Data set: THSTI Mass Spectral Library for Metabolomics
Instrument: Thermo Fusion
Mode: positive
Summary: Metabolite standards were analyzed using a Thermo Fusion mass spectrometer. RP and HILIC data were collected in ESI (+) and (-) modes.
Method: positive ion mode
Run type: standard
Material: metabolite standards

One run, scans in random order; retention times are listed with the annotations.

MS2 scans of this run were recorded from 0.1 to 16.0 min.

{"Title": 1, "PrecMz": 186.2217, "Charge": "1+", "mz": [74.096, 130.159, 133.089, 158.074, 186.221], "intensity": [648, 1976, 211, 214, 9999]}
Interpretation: The ion is C12H28N+. Confidence 1.00. Elutes at 1.1 min.
Peaks:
m/z 186.221 C12H28N+ precursor
m/z 130.159 C8H20N+ loss of C4H8
m/z 74.096 C4H12N+ loss of C8H16

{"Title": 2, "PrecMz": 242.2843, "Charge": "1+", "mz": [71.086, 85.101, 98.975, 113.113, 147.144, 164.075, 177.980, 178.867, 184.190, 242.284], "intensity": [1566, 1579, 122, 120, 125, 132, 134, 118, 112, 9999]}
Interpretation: The ion is C16H36N+. Likely class: Organonitrogen compounds. Confidence 1.00. Elutes at 1.0 min.
Peaks:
m/z 242.284 C16H36N+ precursor
m/z 85.101 C6H13+ loss of C10H23N
m/z 71.086 C5H11+ loss of C11H25N

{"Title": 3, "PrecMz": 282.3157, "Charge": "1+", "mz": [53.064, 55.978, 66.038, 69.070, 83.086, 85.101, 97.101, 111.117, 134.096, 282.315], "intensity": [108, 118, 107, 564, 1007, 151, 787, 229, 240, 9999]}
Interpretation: The ion is C19H40N+. Confidence 1.00. Elutes at 0.9 min.
Peaks:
m/z 282.315 C19H40N+ precursor
m/z 111.117 C8H15+ loss of C11H25N
m/z 97.101 C7H13+ loss of C12H27N
m/z 85.101 C6H13+ loss of C13H27N
m/z 83.086 C6H11+ loss of C13H29N
m/z 69.070 C5H9+

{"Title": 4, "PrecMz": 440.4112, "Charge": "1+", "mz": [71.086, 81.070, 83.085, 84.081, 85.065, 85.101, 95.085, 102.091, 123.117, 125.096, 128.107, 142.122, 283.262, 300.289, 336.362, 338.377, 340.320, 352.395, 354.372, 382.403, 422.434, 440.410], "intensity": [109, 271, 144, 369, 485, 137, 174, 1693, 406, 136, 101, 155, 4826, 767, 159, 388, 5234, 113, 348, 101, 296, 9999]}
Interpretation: Ion C27H54NO3+, likely [M+H]+ of C27H53NO3; structure open. Confidence 0.95. Elutes at 0.7 min.
Ranked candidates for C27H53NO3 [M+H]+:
CCCCCCCCCCCCCCCC(=O)OCCN1C(C)(C)CC(O)CC1(C)C (in silico) 20%
none of these 80%
Peaks:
m/z 440.410 C27H54NO3+ precursor
m/z 340.320 C21H42NO2+ loss of C6H12O
m/z 300.289 C18H38NO2+ loss of C9H16O
m/z 283.262 C18H35O2+ loss of C9H19NO
m/z 123.117 C9H15+
m/z 102.091 C5H12NO+
m/z 85.065 C5H9O+
m/z 84.081 C5H10N+
m/z 81.070 C6H9+

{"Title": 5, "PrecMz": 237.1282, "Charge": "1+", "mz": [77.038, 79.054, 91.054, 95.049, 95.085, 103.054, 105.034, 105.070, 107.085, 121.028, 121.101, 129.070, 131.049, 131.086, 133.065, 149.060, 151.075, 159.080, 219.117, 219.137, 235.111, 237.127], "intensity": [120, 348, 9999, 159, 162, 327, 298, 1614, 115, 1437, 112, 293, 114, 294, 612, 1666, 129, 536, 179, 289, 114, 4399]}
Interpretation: The ion is C17H17O+. Confidence 1.00. Elutes at 0.6 min.
Peaks:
m/z 237.127 C17H17O+ precursor
m/z 159.080 C11H11O+ loss of C6H6
m/z 133.065 C9H9O+ loss of C8H8
m/z 105.070 C8H9+ loss of C9H8O
m/z 91.054 C7H7+ loss of C10H10O

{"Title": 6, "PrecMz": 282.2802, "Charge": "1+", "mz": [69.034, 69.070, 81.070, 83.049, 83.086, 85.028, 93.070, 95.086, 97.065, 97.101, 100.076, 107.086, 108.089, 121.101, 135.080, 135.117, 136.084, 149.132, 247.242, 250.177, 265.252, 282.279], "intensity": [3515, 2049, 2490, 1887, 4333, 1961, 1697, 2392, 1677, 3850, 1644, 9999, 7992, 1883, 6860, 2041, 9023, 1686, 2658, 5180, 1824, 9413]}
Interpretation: The ion is C18H36NO+. May be an in-source fragment. Confidence 0.95. Elutes at 0.6 min.
Peaks:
m/z 282.279 C18H36NO+ precursor
m/z 265.252 C18H33O+ loss of NH3
m/z 247.242 C18H31+ loss of H2O + NH3
m/z 149.132 C11H17+ loss of C7H19NO
m/z 135.117 C10H15+ loss of C8H21NO
m/z 121.101 C9H13+ loss of C9H23NO
m/z 107.086 C8H11+ loss of C10H25NO
m/z 100.076 C5H10NO+ loss of C13H26
m/z 97.101 C7H13+ loss of C11H23NO
m/z 97.065 C6H9O+ loss of C12H27N
m/z 95.086 C7H11+ loss of C11H25NO
m/z 93.070 C7H9+ loss of C11H27NO
m/z 83.086 C6H11+ loss of C12H25NO
m/z 83.049 C5H7O+ loss of C13H29N
m/z 81.070 C6H9+
m/z 69.070 C5H9+
m/z 69.034 C4H5O+

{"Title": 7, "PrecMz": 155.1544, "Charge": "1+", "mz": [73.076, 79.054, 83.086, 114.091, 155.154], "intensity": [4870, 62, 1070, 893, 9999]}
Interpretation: The ion is C9H19N2+. Confidence 0.99. Elutes at 1.7 min.
Ranked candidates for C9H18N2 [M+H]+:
N'-cyclohexyl-N,N-dimethylmethanimidamide, CN(C)C=NC1CCCCC1 14%
N'-cyclohexylpropanimidamide, CCC(N)=NC1CCCCC1 11%
N-cyclohexyl-N-methylethanimidamide, CC(=N)N(C)C1CCCCC1 3%
none of these 72%
Peaks:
m/z 155.154 C9H19N2+ precursor
m/z 83.086 C6H11+ loss of C3H8N2
m/z 73.076 C3H9N2+ loss of C6H10

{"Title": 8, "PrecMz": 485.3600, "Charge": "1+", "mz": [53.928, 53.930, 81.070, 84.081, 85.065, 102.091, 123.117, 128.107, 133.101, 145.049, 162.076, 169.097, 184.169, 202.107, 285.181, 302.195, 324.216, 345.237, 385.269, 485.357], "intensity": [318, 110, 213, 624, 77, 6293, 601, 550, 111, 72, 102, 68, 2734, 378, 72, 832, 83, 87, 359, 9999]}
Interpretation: Ion C26H49N2O6+, likely [M+H]+ of C26H48N2O6; structure open. Confidence 0.97. Elutes at 0.7 min.
Ranked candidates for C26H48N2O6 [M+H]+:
CC1(C)CC(OC(=O)CCC(=O)OC2CC(C)(C)N(CCO)C(C)(C)C2)CC(C)(C)N1CCO 49%
CCON1C(C)(C)CC(OC(=O)CCC(=O)OC2CC(C)(C)N(OCC)C(C)(C)C2)CC1(C)C 5%
none of these 46%
Peaks:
m/z 485.357 C26H49N2O6+ precursor
m/z 385.269 C20H37N2O5+ loss of C6H12O
m/z 302.195 C15H28NO5+ loss of C11H21NO
m/z 202.107 C9H16NO4+
m/z 184.169 C11H22NO+
m/z 128.107 C7H14NO+
m/z 123.117 C9H15+
m/z 102.091 C5H12NO+
m/z 84.081 C5H10N+

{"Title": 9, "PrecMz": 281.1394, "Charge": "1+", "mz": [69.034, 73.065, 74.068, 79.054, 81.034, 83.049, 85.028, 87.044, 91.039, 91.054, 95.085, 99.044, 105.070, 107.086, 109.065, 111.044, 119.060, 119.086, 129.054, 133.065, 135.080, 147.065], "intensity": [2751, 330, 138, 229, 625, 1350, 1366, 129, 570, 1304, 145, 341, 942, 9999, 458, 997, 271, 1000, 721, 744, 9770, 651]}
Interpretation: The ion is C15H21O5+. Confidence 1.00. Elutes at 0.6 min.
Ranked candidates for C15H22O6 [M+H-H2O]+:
Cc1ccc(C2OC(CO)C(O)C(C(O)CO)O2)cc1C 27%
Cc1ccc(C2OCC(O)C(C(O)C(O)CO)O2)cc1C 9%
Cc1ccc(C2OCC(O)C(C(O)C(O)CO)O2)c(C)c1 7%
none of these 57%
Peaks:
m/z 147.065 C6H11O4+ loss of C9H10O
m/z 135.080 C9H11O+ loss of C6H10O4
m/z 133.065 C9H9O+ loss of C6H12O4
m/z 129.054 C6H9O3+ loss of C9H12O2
m/z 119.086 C9H11+ loss of C6H10O5
m/z 111.044 C6H7O2+ loss of C9H14O3
m/z 109.065 C7H9O+ loss of C8H12O4
m/z 107.086 C8H11+ loss of C7H10O5
m/z 105.070 C8H9+ loss of C7H12O5
m/z 91.054 C7H7+ loss of C8H14O5
m/z 91.039 C3H7O3+ loss of C12H14O2
m/z 85.028 C4H5O2+ loss of C11H16O3
m/z 83.049 C5H7O+ loss of C10H14O4
m/z 81.034 C5H5O+
m/z 69.034 C4H5O+

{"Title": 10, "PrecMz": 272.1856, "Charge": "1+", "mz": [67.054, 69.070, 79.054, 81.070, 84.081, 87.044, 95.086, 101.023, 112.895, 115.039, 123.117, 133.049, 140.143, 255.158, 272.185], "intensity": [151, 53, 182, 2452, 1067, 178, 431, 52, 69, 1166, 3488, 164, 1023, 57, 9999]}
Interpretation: The ion is C14H26NO4+. Confidence 1.00. Elutes at 1.1 min.
Peaks:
m/z 272.185 C14H26NO4+ precursor
m/z 140.143 C9H18N+ loss of C5H8O4
m/z 133.049 C5H9O4+ loss of C9H17N
m/z 123.117 C9H15+ loss of C5H11NO4
m/z 115.039 C5H7O3+ loss of C9H19NO
m/z 95.086 C7H11+ loss of C7H15NO4
m/z 87.044 C4H7O2+ loss of C10H19NO2
m/z 84.081 C5H10N+ loss of C9H16O4
m/z 81.070 C6H9+ loss of C8H17NO4
m/z 79.054 C6H7+ loss of C8H19NO4
m/z 67.054 C5H7+

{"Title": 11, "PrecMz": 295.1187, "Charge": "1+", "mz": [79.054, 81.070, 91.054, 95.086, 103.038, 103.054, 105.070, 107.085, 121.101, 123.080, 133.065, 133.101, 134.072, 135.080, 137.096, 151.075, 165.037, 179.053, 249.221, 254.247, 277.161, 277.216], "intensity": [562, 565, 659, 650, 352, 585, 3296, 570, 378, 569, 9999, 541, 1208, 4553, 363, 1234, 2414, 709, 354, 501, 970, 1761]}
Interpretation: The ion is C15H19O6+. Confidence 0.98. Elutes at 0.6 min.
Peaks:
m/z 151.075 C9H11O2+ loss of C6H8O4
m/z 135.080 C9H11O+ loss of C6H8O5
m/z 134.072 C9H10O+•
m/z 133.101 C10H13+ loss of C5H6O6
m/z 133.065 C9H9O+ loss of C6H10O5
m/z 123.080 C8H11O+ loss of C7H8O5
m/z 107.085 C8H11+ loss of C7H8O6
m/z 105.070 C8H9+ loss of C7H10O6
m/z 103.054 C8H7+ loss of C7H12O6
m/z 95.086 C7H11+
m/z 91.054 C7H7+
m/z 81.070 C6H9+
m/z 79.054 C6H7+

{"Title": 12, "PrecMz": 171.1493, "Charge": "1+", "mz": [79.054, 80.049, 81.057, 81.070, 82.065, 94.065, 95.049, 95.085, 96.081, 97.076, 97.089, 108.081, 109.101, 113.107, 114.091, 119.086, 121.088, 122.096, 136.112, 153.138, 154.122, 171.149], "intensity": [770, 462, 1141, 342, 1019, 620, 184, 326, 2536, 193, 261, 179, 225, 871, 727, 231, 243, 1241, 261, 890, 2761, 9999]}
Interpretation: Ion C9H19N2O+, likely [M+H]+ of C9H18N2O; structure open. Confidence 0.99. Elutes at 1.5 min.
Peaks:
m/z 171.149 C9H19N2O+ precursor
m/z 154.122 C9H16NO+ loss of NH3
m/z 153.138 C9H17N2+ loss of H2O
m/z 136.112 C9H14N+ loss of H2O + NH3
m/z 122.096 C8H12N+ loss of CH7NO
m/z 114.091 C6H12NO+ loss of C3H7N
m/z 113.107 C6H13N2+ loss of C3H6O
m/z 109.101 C8H13+ loss of CH6N2O
m/z 108.081 C7H10N+ loss of C2H9NO
m/z 97.076 C5H9N2+ loss of C4H10O
m/z 96.081 C6H10N+ loss of C3H9NO
m/z 95.085 C7H11+ loss of C2H8N2O
m/z 94.065 C6H8N+ loss of C3H11NO
m/z 82.065 C5H8N+ loss of C4H11NO
m/z 81.070 C6H9+ loss of C3H10N2O
m/z 80.049 C5H6N+ loss of C4H13NO
m/z 79.054 C6H7+ loss of C3H12N2O

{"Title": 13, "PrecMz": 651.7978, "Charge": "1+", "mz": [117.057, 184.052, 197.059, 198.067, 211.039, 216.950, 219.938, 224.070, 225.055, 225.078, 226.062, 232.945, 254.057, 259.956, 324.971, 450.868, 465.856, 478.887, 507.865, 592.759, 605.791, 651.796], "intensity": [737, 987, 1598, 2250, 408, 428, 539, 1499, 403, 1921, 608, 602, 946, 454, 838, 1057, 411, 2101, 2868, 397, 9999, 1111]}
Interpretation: The ion is C24H14Br3ClNO2S+. Likely class: Carboxylic acids and derivatives. Confidence 1.00. Elutes at 0.9 min.
Peaks:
m/z 651.796 C24H14Br3ClNO2S+ precursor
m/z 605.791 C23H12Br3ClNS+ loss of CH2O2
m/z 225.078 C14H11NO2+•
m/z 224.070 C14H10NO2+
m/z 197.059 C13H9O2+

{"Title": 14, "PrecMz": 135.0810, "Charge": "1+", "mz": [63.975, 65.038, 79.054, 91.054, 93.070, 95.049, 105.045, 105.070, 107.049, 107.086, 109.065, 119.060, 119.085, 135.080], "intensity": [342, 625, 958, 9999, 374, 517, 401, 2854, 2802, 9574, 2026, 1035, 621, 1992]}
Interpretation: The ion is C9H11O+. Confidence 1.00. Elutes at 0.6 min.
Peaks:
m/z 135.080 C9H11O+ precursor
m/z 109.065 C7H9O+ loss of C2H2
m/z 107.086 C8H11+ loss of CO
m/z 107.049 C7H7O+ loss of C2H4
m/z 105.070 C8H9+ loss of CH2O
m/z 95.049 C6H7O+ loss of C3H4
m/z 91.054 C7H7+ loss of C2H4O
m/z 79.054 C6H7+ loss of C3H4O
m/z 65.038 C5H5+ loss of C4H6O

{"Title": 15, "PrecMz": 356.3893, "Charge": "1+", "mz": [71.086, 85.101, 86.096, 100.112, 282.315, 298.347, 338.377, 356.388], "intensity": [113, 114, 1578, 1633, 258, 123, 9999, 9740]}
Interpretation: Ion C23H50NO+, likely [M+H]+ of C23H49NO; structure open. Confidence 0.99. Elutes at 0.9 min.
Peaks:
m/z 356.388 C23H50NO+ precursor
m/z 338.377 C23H48N+ loss of H2O
m/z 100.112 C6H14N+
m/z 86.096 C5H12N+

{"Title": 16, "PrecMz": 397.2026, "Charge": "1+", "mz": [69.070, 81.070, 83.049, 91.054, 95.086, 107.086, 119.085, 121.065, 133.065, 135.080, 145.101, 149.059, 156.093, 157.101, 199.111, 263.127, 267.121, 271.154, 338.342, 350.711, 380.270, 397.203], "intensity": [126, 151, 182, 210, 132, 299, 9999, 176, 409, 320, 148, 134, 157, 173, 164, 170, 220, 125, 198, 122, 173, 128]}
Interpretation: The ion is C24H29O5+. Confidence 0.96. Elutes at 0.6 min.
Ranked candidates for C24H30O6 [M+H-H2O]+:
Dimethyldibenzylidene sorbitol, Cc1ccc(C2OC3COC(c4ccc(C)c(C)c4)OC3C(C(O)CO)O2)cc1C 21%
Cc1ccc(C)c(C2OC3COC(c4cc(C)ccc4C)OC3C(C(O)CO)O2)c1 7%
none of these 72%
Peaks:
m/z 397.203 C24H29O5+ precursor
m/z 133.065 C9H9O+
m/z 119.085 C9H11+

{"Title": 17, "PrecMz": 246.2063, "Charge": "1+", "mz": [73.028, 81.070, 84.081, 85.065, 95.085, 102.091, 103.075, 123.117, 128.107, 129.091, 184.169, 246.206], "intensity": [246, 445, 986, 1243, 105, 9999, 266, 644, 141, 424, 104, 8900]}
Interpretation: The ion is C13H28NO3+. Confidence 0.98. Elutes at 1.2 min.
Peaks:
m/z 246.206 C13H28NO3+ precursor
m/z 129.091 C7H13O2+ loss of C6H15NO
m/z 123.117 C9H15+ loss of C4H13NO3
m/z 102.091 C5H12NO+ loss of C8H16O2
m/z 85.065 C5H9O+ loss of C8H19NO2
m/z 84.081 C5H10N+ loss of C8H18O3
m/z 81.070 C6H9+ loss of C7H19NO3
